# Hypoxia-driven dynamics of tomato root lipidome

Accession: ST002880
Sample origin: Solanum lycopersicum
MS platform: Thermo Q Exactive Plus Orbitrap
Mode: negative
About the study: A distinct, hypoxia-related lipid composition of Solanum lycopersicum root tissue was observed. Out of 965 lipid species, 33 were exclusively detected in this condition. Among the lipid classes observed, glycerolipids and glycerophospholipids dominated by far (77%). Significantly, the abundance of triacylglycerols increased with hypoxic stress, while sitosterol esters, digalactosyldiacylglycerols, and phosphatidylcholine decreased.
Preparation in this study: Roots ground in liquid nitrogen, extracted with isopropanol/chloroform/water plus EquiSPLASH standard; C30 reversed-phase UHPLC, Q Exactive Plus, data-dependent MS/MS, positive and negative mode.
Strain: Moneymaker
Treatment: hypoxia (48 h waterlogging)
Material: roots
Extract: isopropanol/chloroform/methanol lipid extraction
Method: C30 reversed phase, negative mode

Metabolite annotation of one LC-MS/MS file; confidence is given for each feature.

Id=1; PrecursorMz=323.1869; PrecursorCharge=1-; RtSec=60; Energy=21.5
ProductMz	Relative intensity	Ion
59.0124	72
71.0488	208
89.0229	539
95.0488	78
102.9553	89
133.0644	83
151.0755	351	C9H11O2- (C9H16O3 lost)
171.1019	463	C9H15O3- (C9H12O2 lost)
185.1176	108	C10H17O3- (C8H10O2 lost)
189.1274	91
209.1178	212	C12H17O3- (C6H10O2 lost)
233.1182	99	C14H17O3- (C4H10O2 lost)
243.1750	216	C17H23O- (CH4O4 lost)
249.1495	132	C15H21O3- (C3H6O2 lost)
265.1439	101	C15H21O4- (C3H6O lost)
287.1656	950	C18H23O3- (2 H2O lost)
305.1762	913	C18H25O4- (H2O lost)
323.1865	999	C18H27O5- (precursor)
END
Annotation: Composition C18H27O5-; not identified further. Likely class: Fatty Acyls. (p = 1.00)

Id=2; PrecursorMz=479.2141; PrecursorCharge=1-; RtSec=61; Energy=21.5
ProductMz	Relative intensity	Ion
59.0124	81
61.9869	71
71.0124	84
89.0230	204
101.0230	145
113.0228	45
119.0337	34
131.0338	101
149.0445	300
161.0445	32
191.0550	58
213.1491	39
271.0616	147
271.1552	89	C14H23O5-
271.1914	238	C15H27O4-
277.1227	44
301.1658	163	C15H25O6- (C6H10O6 lost)
433.2078	999	C20H33O10- (CH2O2 lost)
END
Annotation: Composition C21H35O12-; not identified further. (p = 1.00)

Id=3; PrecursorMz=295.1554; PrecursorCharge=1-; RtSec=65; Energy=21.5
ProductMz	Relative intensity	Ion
70.0173	104
89.0228	15
101.0594	128
149.0964	39
165.0909	83
166.0986	14
193.0864	477	C11H13O3- (C5H10O2 lost)
194.0940	165	C11H14O3-•
195.1388	19
210.0896	30
223.1694	20
230.9840	15
233.1560	14
238.0839	57
251.1652	999	C15H23O3- (CO2 lost)
277.1445	36
277.1772	17
295.1554	654	C16H23O5- (precursor)
END
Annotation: Ion C16H23O5-, likely [M-H]- of C16H24O5; structure open. (p = 0.94).
Ranked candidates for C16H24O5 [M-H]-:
- CC(C)C1OC(=O)C2C1C1CCC2(OC(=O)C(C)(C)C)O1: 0.07
- CC(C)CCC(=O)C1(O)CC(=O)C(C(=O)CC(C)C)=C1O: 0.05
- CC1=C(O)C(O)(CC(C)C)C(=O)C(C(=O)CC(C)C)=C1O (in silico): 0.04
- CC(C)CCC1=C(O)C(O)C(=O)C(C(=O)CC(C)C)=C1O: 0.03
- other: 0.81

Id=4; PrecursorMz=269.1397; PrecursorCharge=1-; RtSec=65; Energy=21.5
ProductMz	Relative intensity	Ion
59.0124	170
72.9916	343
115.0387	45
129.0543	104
155.0701	45
165.0909	159
185.0813	86	C9H13O4- (C5H8O lost)
197.1548	43	C12H21O2- (C2O3 lost)
207.1390	152	C13H19O2- (CH2O3 lost)
209.0815	54	C11H13O4- (C3H8O lost)
209.1179	103	C12H17O3- (C2H4O2 lost)
223.1336	148	C13H19O3- (CH2O2 lost)
224.1370	95
225.1493	842	C13H21O3- (CO2 lost)
247.0511	104
251.1285	63	C14H19O4- (H2O lost)
251.1654	65
269.1367	999	C14H21O5- (precursor)
END
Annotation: Composition C14H21O5-; not identified further. (p = 0.99)

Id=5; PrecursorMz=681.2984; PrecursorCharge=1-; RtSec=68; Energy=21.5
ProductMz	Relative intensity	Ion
61.9868	76
101.0594	929
112.9841	117
129.0542	222
141.0910	136
175.0237	102
185.0806	141
243.1605	240	C13H23O4-
287.1508	999	C14H23O6-
287.1849	118
311.2222	84	C18H31O4-
323.0986	83	C12H19O10-
407.1565	174	C17H27O11-
425.1672	213	C17H29O12-
491.2136	63	C22H35O12- (C8H14O5 lost)
509.2240	935	C22H37O13- (C8H12O4 lost)
551.2333	154	C24H39O14- (C6H10O3 lost)
593.2800	97	C27H45O14- (C3H4O3 lost)
END
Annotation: Ion C30H49O17-, likely [M+HCOO]- of C29H48O15; structure open. Likely class: Saccharolipids. (p = 0.97).
Ranked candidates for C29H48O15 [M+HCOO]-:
- CCC(C)C(=O)OC1C(CO)OC(OC2(CO)OC(COC(C)=O)C(O)C2O)C(OC(=O)C(C)CC)C1OC(=O)C(C)CC: 0.07
- CCCCC(=O)OC1C(CO)OC(OC2(CO)OC(CO)C(OC(C)=O)C2O)C(OC(=O)CCCC)C1OC(=O)CCCC: 0.05
- CCC(C)C(=O)OC1C(COC(C)=O)OC(OC2(CO)OC(CO)C(O)C2O)C(OC(=O)C(C)CC)C1OC(=O)C(C)CC (in silico): 0.03
- other: 0.85

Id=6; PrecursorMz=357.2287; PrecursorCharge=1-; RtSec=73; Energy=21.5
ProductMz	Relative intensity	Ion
70.9519	132
70.9559	72
89.9929	47
160.0269	40
165.8324	41
225.8317	52
311.1876	107
311.2227	999	C18H31O4- (CH2O2 lost)
329.2341	65	C18H33O5- (CO lost)
338.9790	55
341.8884	42
357.2273	756	C19H33O6- (precursor)
END
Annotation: Composition C19H33O6-; not identified further. (p = 0.99)

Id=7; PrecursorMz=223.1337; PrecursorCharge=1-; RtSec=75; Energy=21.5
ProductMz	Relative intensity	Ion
166.0623	42
190.8879	6
195.1384	101	C12H19O2- (CO lost)
223.1338	999	C13H19O3- (precursor)
END
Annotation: Composition C13H19O3-; not identified further. Possibly formed in the source. (p = 0.98)

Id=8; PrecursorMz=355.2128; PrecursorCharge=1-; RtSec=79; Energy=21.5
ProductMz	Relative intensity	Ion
171.1026	134	C9H15O3- (C10H16O3 lost)
291.1966	328	C18H27O3- (CH2O2 + H2O lost)
309.2071	999	C18H29O4- (CH2O2 lost)
311.0052	538
327.0008	438
END
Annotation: Composition C19H31O6-; not identified further. Likely class: Fatty Acyls. (p = 1.00)

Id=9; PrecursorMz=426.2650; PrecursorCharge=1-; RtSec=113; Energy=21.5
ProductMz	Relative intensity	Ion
106.0396	15
112.9840	52
119.0488	50
129.0764	14
162.0551	999	C9H8NO2-
208.0974	334	C11H14NO3-
219.9930	16
426.2668	32	C26H36NO4- (precursor)
END
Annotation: Ion C26H36NO4-, likely [M-H]- of C26H37NO4; structure open. (p = 0.96)

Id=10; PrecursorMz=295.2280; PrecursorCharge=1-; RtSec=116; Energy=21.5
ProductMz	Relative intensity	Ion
89.0153	7
121.1182	8
129.0545	10
131.9740	7
171.1019	66	C9H15O3- (C9H16 lost)
195.1384	10	C12H19O2- (C6H12O lost)
230.9877	8
238.0668	27
277.2172	130	C18H29O2- (H2O lost)
295.2282	999	C18H31O3- (precursor)
END
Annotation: Composition C18H31O3-; not identified further. Likely class: Fatty Acyls. (p = 1.00)

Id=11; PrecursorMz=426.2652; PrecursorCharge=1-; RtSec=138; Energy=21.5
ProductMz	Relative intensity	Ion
112.9845	19
119.0489	25
162.0550	999	C9H8NO2-
208.0972	250	C11H14NO3-
213.9055	15
226.0925	15
291.3533	16
END
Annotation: Ion C26H36NO4-, likely [M-H]- of C26H37NO4; structure open. (p = 0.96)

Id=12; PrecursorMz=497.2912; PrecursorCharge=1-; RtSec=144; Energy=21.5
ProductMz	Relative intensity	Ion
112.9842	39
451.2856	999	C29H39O4- (CH2O2 lost)
END
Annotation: Composition C30H41O6-; not identified further. (p = 0.99)

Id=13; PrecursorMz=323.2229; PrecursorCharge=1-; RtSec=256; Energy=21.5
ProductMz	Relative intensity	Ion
57.9038	47
71.9790	39
173.8681	55
174.9554	202
201.7918	40
277.1894	82
277.2174	999	C18H29O2- (CH2O2 lost)
279.8947	49
317.3514	49
323.2210	108	C19H31O4- (precursor)
END
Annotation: Composition C19H31O4-; not identified further. (p = 0.99)

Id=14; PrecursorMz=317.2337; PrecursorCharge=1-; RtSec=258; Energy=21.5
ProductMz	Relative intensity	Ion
70.9859	145
70.9903	368
89.9453	92
115.0748	89
147.1181	81	C11H15- (C6H18O5 lost)
168.8349	93
241.8159	114
271.2283	999	C16H31O3- (CH2O2 lost)
END
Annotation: Composition C17H33O5-; not identified further. Likely class: Fatty Acyls. (p = 1.00)

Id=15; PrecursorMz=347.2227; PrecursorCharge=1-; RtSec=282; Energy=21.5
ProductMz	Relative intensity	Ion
64.9134	145
95.8772	132
112.9845	235
301.2175	999	C20H29O2- (CH2O2 lost)
END
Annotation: Composition C21H31O4-; not identified further. (p = 1.00)

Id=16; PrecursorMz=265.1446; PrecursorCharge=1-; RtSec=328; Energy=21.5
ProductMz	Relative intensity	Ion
208.0732	49	C11H12O4-•
221.1531	20
222.9405	17
265.1454	999	C15H21O4- (precursor)
END
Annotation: Composition C15H21O4-; not identified further. (p = 0.94)

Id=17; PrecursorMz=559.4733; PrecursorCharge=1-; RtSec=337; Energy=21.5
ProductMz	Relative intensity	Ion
175.8650	55
279.2332	999	C18H31O2-
298.2556	33
452.7756	35
515.2482	152
END
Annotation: Composition C36H63O4-; not identified further. (p = 0.99)

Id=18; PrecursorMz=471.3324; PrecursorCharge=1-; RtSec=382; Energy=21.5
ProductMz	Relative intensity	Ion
83.0489	144
97.0644	852
141.0540	117
159.0655	258	C7H11O4-
170.9685	102
215.0921	707	C10H15O5-
233.1040	578	C10H17O6-
255.2331	958	C16H31O2-
471.3346	999	C26H47O7- (precursor)
END
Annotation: Composition C26H47O7-; not identified further. Likely class: Glycerolipids. (p = 0.99)

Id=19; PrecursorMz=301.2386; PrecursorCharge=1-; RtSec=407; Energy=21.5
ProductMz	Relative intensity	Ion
69.9692	29
76.0071	29
199.8505	172
200.8511	37
215.8452	36
242.8237	122
243.8239	128
255.2330	999	C16H31O2- (CH2O2 lost)
END
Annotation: Composition C17H33O4-; not identified further. Likely class: Fatty Acyls. (p = 1.00)

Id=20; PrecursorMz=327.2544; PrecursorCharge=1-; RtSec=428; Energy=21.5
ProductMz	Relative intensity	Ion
64.9206	47
75.0073	148
76.0537	54
166.9655	55
178.2073	48
180.1083	47
222.8401	89
281.2486	999	C18H33O2- (CH2O2 lost)
327.2543	127	C19H35O4- (precursor)
END
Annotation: Composition C19H35O4-; not identified further. (p = 1.00)

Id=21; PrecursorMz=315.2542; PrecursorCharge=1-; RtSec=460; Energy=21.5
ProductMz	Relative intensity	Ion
83.0763	92
91.0340	95
239.8166	278
256.8190	126
263.8344	95
269.2484	999	C17H33O2- (CH2O2 lost)
270.8704	95
283.7814	117
315.2565	141	C18H35O4- (precursor)
END
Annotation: Composition C18H35O4-; not identified further. (p = 0.98)

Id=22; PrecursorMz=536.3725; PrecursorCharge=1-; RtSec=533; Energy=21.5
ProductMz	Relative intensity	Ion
67.0539	24
72.0227	24
157.1943	24
214.0484	29
339.3269	999	C22H43O2- (C5H12NO5P lost)
339.3588	19
536.3721	337	C27H55NO7P- (precursor)
END
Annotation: lysophosphatidylethanolamine; LPE 22:0; C27H56NO7P; [M-H]-. The spectrum gives chain length, not branching or attachment site.

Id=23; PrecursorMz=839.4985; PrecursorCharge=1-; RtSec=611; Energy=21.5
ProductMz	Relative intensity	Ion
61.9869	9
216.8418	5
225.0078	6	C6H9O7S-
556.5890	6
604.9764	5
779.5026	12
839.4995	999	C45H75O12S- (precursor)
END
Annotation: SQDG 36:5, C45H76O12S, [M-H]-; sulfoquinovosyldiacylglycerol by its class-specific fragments. Sum composition; the individual chains are not resolved.

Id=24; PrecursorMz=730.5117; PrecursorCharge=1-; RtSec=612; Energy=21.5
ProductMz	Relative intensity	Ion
101.0230	55
113.0227	52
119.0337	87
125.1199	54
504.4425	202	C32H58NO3-
522.4489	68
684.5057	999	C38H70NO9- (CH2O2 lost)
730.5131	154	C39H72NO11- (precursor)
END
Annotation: Composition C39H72NO11-; not identified further. Likely class: Sphingolipids. (p = 0.96)

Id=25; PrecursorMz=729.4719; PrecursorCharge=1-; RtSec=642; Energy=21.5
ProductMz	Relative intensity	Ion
81.0547	55
152.9943	37
173.0424	21
187.7818	18
241.2170	235	C15H29O2-
277.2175	632	C18H29O2-
298.3181	19
377.2079	29
451.2502	44
469.2578	21
729.4721	999	C39H70O10P- (precursor)
END
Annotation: Ion C39H70O10P-, likely [M-H]- of C39H71O10P; structure open. Likely class: Glycerophospholipids. (p = 1.00)

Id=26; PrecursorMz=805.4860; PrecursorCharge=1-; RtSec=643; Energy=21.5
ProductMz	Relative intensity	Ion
84.0165	14
108.8836	14
151.9719	14
162.9795	14	C4H4O5P-
202.0301	17
227.2012	22	C14H27O2-
241.0110	58	C6H10O8P-
266.9978	17
279.2329	33	C18H31O2-
296.2301	16
352.7150	15
363.1932	38	C17H32O6P-
525.2510	35
525.3401	17
553.3660	15	C31H54O6P-
611.3053	20
724.5823	19
805.4870	999	C41H74O13P- (precursor)
END
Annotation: Lipid: PI 14:0_18:2 (C41H75O13P, [M-H]-).

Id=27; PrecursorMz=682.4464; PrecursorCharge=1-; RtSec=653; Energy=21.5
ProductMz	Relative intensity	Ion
51.9582	26
125.0956	33
203.1801	109	C15H23-
247.1701	999	C16H23O2-
250.0889	34
255.2327	382	C16H31O2-
328.3654	36
347.9895	35
452.2806	89
682.4434	320	C37H65NO8P- (precursor)
END
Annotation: Ion C37H65NO8P-, likely [M-H]- of C37H66NO8P; structure open. Likely class: Glycerophospholipids. (p = 1.00)

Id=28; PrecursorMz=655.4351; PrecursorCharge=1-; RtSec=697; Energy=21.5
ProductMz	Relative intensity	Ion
68.9653	999
78.9576	138
143.1034	36
152.9948	286
218.1114	34
233.0629	32
241.2171	472	C15H29O2-
244.1808	34
277.2180	262	C18H29O2-
295.3481	37
355.2724	31
377.2097	621	C18H34O6P-
395.2200	230	C18H36O7P-
400.4355	36
413.2102	165	C21H34O6P-
456.8223	37
655.4329	411	C36H64O8P- (precursor)
END
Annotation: Fragments are those of a phosphatidic acid. Mass fits PA 15:0_18:3, C36H65O8P, as [M-H]-.

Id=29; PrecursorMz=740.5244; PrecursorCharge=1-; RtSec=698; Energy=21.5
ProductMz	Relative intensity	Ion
67.9767	11
78.9573	12
152.9946	85
158.9743	13
277.2191	12
279.2331	919	C18H31O2-
279.2650	19
280.2368	34
281.2486	350	C18H33O2-
313.1316	13
416.2268	14
460.2846	37	C23H43NO6P-
478.2912	19
705.4294	13
740.5239	999	C41H75NO8P- (precursor)
END
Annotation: Ion C41H75NO8P-, likely [M-H]- of C41H76NO8P; structure open. Likely class: Glycerophospholipids. (p = 0.98)
